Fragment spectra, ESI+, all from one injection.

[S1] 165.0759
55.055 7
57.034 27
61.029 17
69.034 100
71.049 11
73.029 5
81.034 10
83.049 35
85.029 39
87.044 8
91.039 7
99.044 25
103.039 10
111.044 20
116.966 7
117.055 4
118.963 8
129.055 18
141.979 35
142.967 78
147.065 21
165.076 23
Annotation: Composition C6H13O5+; not identified further. Retention 0.1 min.
Peak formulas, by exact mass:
  165.076 precursor
  147.065 C6H11O4+ (H2O lost)
  129.055 C6H9O3+ (2 H2O lost)
  117.055 C5H9O3+ (CH4O2 lost)
  111.044 C6H7O2+ (3 H2O lost)
  103.039 C4H7O3+ (C2H6O2 lost)
  99.044 C5H7O2+ (CH6O3 lost)
  91.039 C3H7O3+ (C3H6O2 lost)
  87.044 C4H7O2+ (C2H6O3 lost)
  85.029 C4H5O2+ (C2H8O3 lost)
  83.049 C5H7O+ (CH6O4 lost)
  81.034 C5H5O+ (CH8O4 lost)
  73.029 C3H5O2+ (C3H8O3 lost)
  71.049 C4H7O+ (C2H6O4 lost)
  69.034 C4H5O+ (C2H8O4 lost)
  61.029 C2H5O2+
  57.034 C3H5O+
  55.055 C4H7+
Chance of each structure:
  Mannitol, OCC(O)C(O)C(O)C(O)CO as [M+H-H2O]+: 0.30
  1,5-anhydro-glucitol, OCC1OCC(O)C(O)C1O as [M+H]+: 0.08
  2-(hydroxymethyl)pentane-1,2,3,4,5-pentol, OCC(O)C(O)C(O)(CO)CO as [M+H-H2O]+: 0.04
  OCC(O)C(O)C(O)CC(O)O as [M+H-H2O]+ (in silico): 0.03
  other: 0.55

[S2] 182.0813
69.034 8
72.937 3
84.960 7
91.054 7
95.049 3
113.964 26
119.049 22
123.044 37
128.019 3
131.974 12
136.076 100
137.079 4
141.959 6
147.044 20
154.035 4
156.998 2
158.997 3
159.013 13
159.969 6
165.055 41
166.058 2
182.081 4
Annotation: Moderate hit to Tyrosine, NC(Cc1ccc(O)cc1)C(=O)O; C9H11NO3 as [M+H]+. The formula is firmer than the structure. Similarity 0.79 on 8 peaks. Retention 0.4 min.
Peak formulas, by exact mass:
  182.081 precursor
  165.055 C9H9O3+ (NH3 lost)
  147.044 C9H7O2+ (H2O + NH3 lost)
  136.076 C8H10NO+ (CH2O2 lost)
  123.044 C7H7O2+ (C2H5NO lost)
  119.049 C8H7O+ (CH5NO2 lost)
  95.049 C6H7O+ (C3H5NO2 lost)
  91.054 C7H7+ (C2H5NO3 lost)

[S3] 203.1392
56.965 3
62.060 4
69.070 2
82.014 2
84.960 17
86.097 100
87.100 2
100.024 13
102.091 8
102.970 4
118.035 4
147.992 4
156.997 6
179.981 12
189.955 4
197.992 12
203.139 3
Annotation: Ion C9H19N2O3+, likely [M+H]+ of C9H18N2O3; structure open. Retention 0.4 min.
Peak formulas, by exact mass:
  203.139 precursor
  102.091 C5H12NO+
  86.097 C5H12N+
  62.060 C2H8NO+
Chance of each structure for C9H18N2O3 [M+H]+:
  Ala-Ile, CCC(C)C(NC(=O)C(C)N)C(=O)O: 0.08
  Ala-Leu, CC(C)CC(NC(=O)C(C)N)C(=O)O: 0.05
  other: 0.87

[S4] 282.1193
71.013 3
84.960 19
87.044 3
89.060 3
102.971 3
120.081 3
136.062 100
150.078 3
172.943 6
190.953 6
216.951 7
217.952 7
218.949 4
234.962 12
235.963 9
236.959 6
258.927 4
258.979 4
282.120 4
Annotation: Composition C11H16N5O4+; not identified further. Retention 0.4 min.
Peak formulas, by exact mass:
  282.120 precursor
  136.062 C5H6N5+

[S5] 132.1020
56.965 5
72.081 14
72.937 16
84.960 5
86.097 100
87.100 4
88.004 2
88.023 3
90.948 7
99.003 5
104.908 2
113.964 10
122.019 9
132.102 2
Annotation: Ion C6H14NO2+, likely [M+H]+ of C6H13NO2; structure open. Retention 0.4 min.
Peak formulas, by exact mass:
  132.102 precursor
  86.097 C5H12N+ (CH2O2 lost)
  72.081 C4H10N+ (C2H4O2 lost)
Chance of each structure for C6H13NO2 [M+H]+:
  Leucine, CC(C)CC(N)C(=O)O: 0.17
  Isoleucine, CCC(C)C(N)C(=O)O: 0.12
  Norleucine, CCCCC(N)C(=O)O: 0.05
  other: 0.66

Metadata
Source given for the study: environmental samples
Instrument: Q Exactive
Preparation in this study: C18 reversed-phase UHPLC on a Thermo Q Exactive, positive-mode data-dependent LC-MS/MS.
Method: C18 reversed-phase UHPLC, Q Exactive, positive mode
Study: EMP 500 Metabolomics
